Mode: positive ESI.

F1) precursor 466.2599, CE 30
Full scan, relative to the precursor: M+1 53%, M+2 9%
57.0711, int 15 C4H9+; 65.0496, int 14; 88.1126, int 24; 91.0548, int 36 C7H7+; 92.1037, int 25; 135.0805, int 36 C9H11O+; 169.7990, int 17; 191.1072, int 100 C12H15O2+; 209.1176, int 25 C12H17O3+; 319.9553, int 17
What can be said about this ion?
The ion is C28H36NO5+. It comes off at 4.3 min.

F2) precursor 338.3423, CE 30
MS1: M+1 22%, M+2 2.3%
57.0709, int 86 C4H9+; 69.0707, int 79 C5H9+; 71.0863, int 42 C5H11+; 83.0862, int 50 C6H11+; 97.1018, int 85 C7H13+; 111.0809, int 47 C7H11O+; 114.0921, int 47 C6H12NO+; 121.1024, int 47 C9H13+; 234.7410, int 42; 338.3411, int 100 C22H44NO+ (precursor)
Which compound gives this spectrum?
C22H43NO, [M+H]+: FA 22:1 amide or an isomer (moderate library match). It comes off at 4.3 min.

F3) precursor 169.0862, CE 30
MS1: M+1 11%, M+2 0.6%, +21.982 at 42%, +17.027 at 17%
72.0815, int 9; 81.0707, int 38 C6H9+ (C3H4O3 lost); 86.0972, int 26; 100.1125, int 9; 109.0653, int 100 C7H9O+ (C2H4O2 lost); 111.0446, int 14 C6H7O2+ (C3H6O lost); 123.0808, int 54 C8H11O+ (CH2O2 lost); 123.1169, int 8; 127.0755, int 10 C7H11O2+ (C2H2O lost); 169.0859, int 11 C9H13O3+ (precursor)
Annotation?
Formula only (level 4): ion C9H13O3+; adduct uncertain. It comes off at 4.3 min.

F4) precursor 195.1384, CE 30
111.0809, int 58 C7H11O+ (C5H8O lost); 119.0859, int 59 C9H11+ (C3H8O2 lost); 121.1018, int 93 C9H13+ (C3H6O2 lost); 135.1170, int 59 C10H15+ (C2H4O2 lost); 137.0962, int 100 C9H13O+ (C3H6O lost); 149.0954, int 52; 153.0912, int 76 C9H13O2+ (C3H6 lost); 159.1172, int 51 C12H15+ (2 H2O lost); 177.1274, int 54 C12H17O+ (H2O lost); 195.1376, int 51 C12H19O2+ (precursor)
What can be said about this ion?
The ion is C12H19O2+. It comes off at 4.3 min.

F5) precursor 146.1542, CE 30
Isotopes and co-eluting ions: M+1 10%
58.0661, int 22 C3H8N+ (C5H12O lost); 62.0610, int 4 C2H8NO+ (C6H12 lost); 86.0972, int 51 C5H12N+ (C3H8O lost); 90.0919, int 3 C4H12NO+ (C4H8 lost); 92.1026, int 2; 100.1126, int 34 C6H14N+ (C2H6O lost); 104.1075, int 52 C5H14NO+ (C3H6 lost); 114.1284, int 2 C7H16N+ (CH4O lost); 128.1436, int 4 C8H18N+ (H2O lost); 146.1541, int 100 C8H20NO+ (precursor)
Annotation?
Ion C8H20NO+, likely [M+H]+ of C8H19NO; structure open. It comes off at 4.3 min.
Chance of each structure for C8H19NO [M+H]+: N-ethyl-N-propylpropan-1-amine oxide, CCC[N+]([O-])(CC)CCC 31%; CCCC[N+](C)([O-])CCC (in silico) 6%; something else 63%

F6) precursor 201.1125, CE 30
89.0419, int 60; 95.0862, int 88 C7H11+; 97.0650, int 77 C6H9O+; 115.0758, int 100 C6H11O2+ (C4H6O2 lost); 123.0811, int 75 C8H11O+ (C2H6O3 lost); 137.0964, int 81 C9H13O+ (CH2O2 + H2O lost); 141.9068, int 66; 155.1057, int 69
What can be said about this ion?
The ion is C10H17O4+. It comes off at 4.3 min.
Chance of each structure for C10H16O4 [M+H]+: CC12CCC3(C)C(C)(OOC3(C)O1)O2 13%; 4-propan-2-ylideneheptanedioic acid, CC(C)=C(CCC(=O)O)CCC(=O)O 7%; CCC1OC(=O)C2(C)OC(C)(C)OC12 4%; something else 76%

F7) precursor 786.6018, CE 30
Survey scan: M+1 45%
57.0665, int 10; 65.0332, int 9; 120.9654, int 10; 136.0239, int 11 C3H6NO5+; 184.0736, int 100 C5H15NO4P+; 360.1043, int 11; 446.4598, int 12; 541.2506, int 11
Annotation?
Fragments are those of a phosphatidylcholine. Mass fits PC 36:2, C44H84NO8P, as [M+H]+. It comes off at 4.3 min.

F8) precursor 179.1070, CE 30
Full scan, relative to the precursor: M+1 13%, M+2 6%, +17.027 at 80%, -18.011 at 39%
95.0863, int 24 C7H11+ (C4H4O2 lost); 109.1015, int 11 C8H13+ (C3H2O2 lost); 119.0860, int 16 C9H11+ (C2H4O2 lost); 121.0650, int 13 C8H9O+ (C3H6O lost); 121.1015, int 33 C9H13+ (C2H2O2 lost); 123.0802, int 10 C8H11O+ (C3H4O lost); 133.1014, int 29 C10H13+ (CH2O2 lost); 137.0963, int 100 C9H13O+ (C2H2O lost); 161.0961, int 25 C11H13O+ (H2O lost); 179.1064, int 94 C11H15O2+ (precursor)
Best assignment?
The ion is C11H15O2+. It comes off at 4.3 min.

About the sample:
Sample origin: Homo sapiens
Mass spectrometer: Thermo Q Exactive Orbitrap
Sample: method: positive ion mode, C18 reversed phase; material: melanoma cells; extract: methanol; strain: A375; chromatography: Reversed phase; Phenomenex Kinetex C18 (30 x 2.1mm,1.7 um)
Data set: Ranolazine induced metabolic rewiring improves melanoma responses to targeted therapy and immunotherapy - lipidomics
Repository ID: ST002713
